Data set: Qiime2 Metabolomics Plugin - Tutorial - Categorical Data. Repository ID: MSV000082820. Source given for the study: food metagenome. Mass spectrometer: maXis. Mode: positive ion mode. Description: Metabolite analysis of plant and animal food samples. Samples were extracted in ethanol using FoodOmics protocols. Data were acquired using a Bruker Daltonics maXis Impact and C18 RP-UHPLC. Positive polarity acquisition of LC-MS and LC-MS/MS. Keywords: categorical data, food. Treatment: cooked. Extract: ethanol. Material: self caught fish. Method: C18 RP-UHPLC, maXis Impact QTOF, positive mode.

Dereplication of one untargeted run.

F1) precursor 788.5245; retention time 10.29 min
651.533 5 C43H71O4+
649.511 6
648.508 19
647.503 47 C43H67O4+
185.076 4
184.073 100
146.981 4
Assignment: The ion is C45H75NO8P+. Estimated probability 0.92.

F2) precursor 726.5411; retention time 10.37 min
589.523 6
587.544 4
586.524 4
585.523 9 C39H69O3+
392.290 4
390.277 10
364.296 3
363.289 13 C23H39O3+
361.275 3
340.289 3
339.287 25 C21H39O3+
338.275 16
337.273 79 C21H37O3+
307.300 4
305.283 7 C21H37O+
263.236 3
184.073 100
175.148 5 C13H19+
161.128 3
155.009 5 C3H8O5P+
121.101 6 C9H13+
109.101 4
Assignment: The ion is C41H77NO7P+. Likely class: Glycerophospholipids. Estimated probability 0.99.

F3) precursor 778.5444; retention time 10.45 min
778.539 6 precursor
724.491 4
723.493 21 C41H72O8P+ (loss of C3H5N)
600.511 4
599.502 22 C39H67O4+
578.521 4
577.519 13
185.076 5
184.073 100
146.981 36
Assignment: Likely formula C44H76NO8P ([M+H]+, ion C44H77NO8P+). Likely class: Glycerophospholipids. Estimated probability 0.93.

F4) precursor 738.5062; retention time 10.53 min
735.576 6
599.493 7
598.490 39
597.487 84 C39H65O4+
328.262 5 C22H34NO+
314.276 6
313.273 29 C19H37O3+
239.236 6 C16H31O+
201.162 4 C15H21+
185.076 12
184.072 100
131.084 4
Assignment: The ion is C41H73NO8P+. Likely class: Glycerophospholipids. Estimated probability 0.99.

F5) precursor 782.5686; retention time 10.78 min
782.567 100
779.550 3
725.498 5
724.498 27
723.493 58 C39H73NaO8P+ (loss of C3H9N)
601.505 5
600.503 18
599.501 50
579.523 6
578.523 12
577.518 27
504.345 4
467.246 4
239.232 4
185.076 7
184.073 89
164.992 3
146.981 79 C2H5NaO4P+
86.094 4
Assignment: The ion is C42H82NNaO8P+. Estimated probability 1.00.

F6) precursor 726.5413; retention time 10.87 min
586.526 7 C35H73NO3P+
585.516 9
392.288 12 C20H43NO4P+
390.273 5
363.284 13 C23H39O3+
339.285 9 C21H39O3+
338.280 6
337.275 24
336.260 18
335.259 100
307.297 16 C21H39O+
304.260 7 C20H34NO+
184.073 38
135.116 5 C10H15+
119.085 19 C9H11+
79.055 6
Assignment: The ion is C41H77NO7P+. Estimated probability 0.95.

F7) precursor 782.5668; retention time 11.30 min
782.567 100 precursor
780.545 5
744.452 5
743.462 17
725.501 6 C39H75NaO8P+ (loss of C3H7N)
724.494 27
723.492 67 C39H73NaO8P+ (loss of C3H9N)
646.487 11
645.485 28
623.505 14
601.506 6
600.504 19
599.501 54
579.531 5
578.524 11
577.520 32
467.254 6 C23H41NaO6P+
184.073 27
164.007 20 C2H8NNaO4P+
146.981 85 C2H5NaO4P+
120.966 5
86.096 4 C5H12N+
Assignment: Likely formula C42H82NO8P ([M+Na]+, ion C42H82NNaO8P+). Likely class: Glycerophospholipids. Estimated probability 0.93.

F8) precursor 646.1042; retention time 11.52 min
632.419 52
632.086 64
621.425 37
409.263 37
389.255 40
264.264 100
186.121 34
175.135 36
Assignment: Unassigned.

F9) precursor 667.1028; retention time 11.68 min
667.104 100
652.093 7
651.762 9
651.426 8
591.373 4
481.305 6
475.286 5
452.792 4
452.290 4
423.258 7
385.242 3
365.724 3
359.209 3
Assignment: Unassigned.

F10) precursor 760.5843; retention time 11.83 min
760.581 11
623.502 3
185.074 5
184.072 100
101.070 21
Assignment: [M+H]+ of PC 34:1, C42H82NO8P (rule-based lipid annotation).

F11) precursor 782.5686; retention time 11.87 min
782.566 100 precursor
780.549 6
743.470 8
725.492 6
724.498 29
723.492 60 C39H73NaO8P+ (loss of C3H9N)
721.477 4
645.489 10
601.500 6
600.509 20
599.499 56
597.483 6
579.531 3
578.517 14
577.515 29
467.252 4 C23H41NaO6P+
239.234 5 C16H31O+
184.074 18
164.009 8
146.981 98 C2H5NaO4P+
120.965 4
86.095 6 C5H12N+
Assignment: [M+Na]+ of PC 34:1, C42H82NO8P. Estimated probability 0.92.

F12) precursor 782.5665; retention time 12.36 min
782.569 100 precursor
780.551 13
743.458 4
725.502 11
724.501 26
723.495 50 C39H73NaO8P+ (loss of C3H9N)
722.488 4
721.467 7
645.484 5
601.514 3
600.505 19
599.501 54
597.482 6
579.526 3
578.519 12
577.517 31
575.495 5
467.254 6 C23H41NaO6P+
239.236 5 C16H31O+
184.068 11
146.980 83 C2H5NaO4P+
86.096 10 C5H12N+
Assignment: Likely formula C42H82NO8P ([M+Na]+, ion C42H82NNaO8P+). Estimated probability 0.94.

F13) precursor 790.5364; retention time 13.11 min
790.541 4 precursor
788.516 5
787.599 4
787.506 7
744.473 4
729.482 3
653.554 6
651.525 8
650.522 31 C39H73NO4P+
649.519 60 C43H69O4+
649.443 3
646.488 8 C39H69NO4P+
185.076 6
184.072 100
164.007 6
Assignment: The ion is C45H77NO8P+. Estimated probability 1.00.
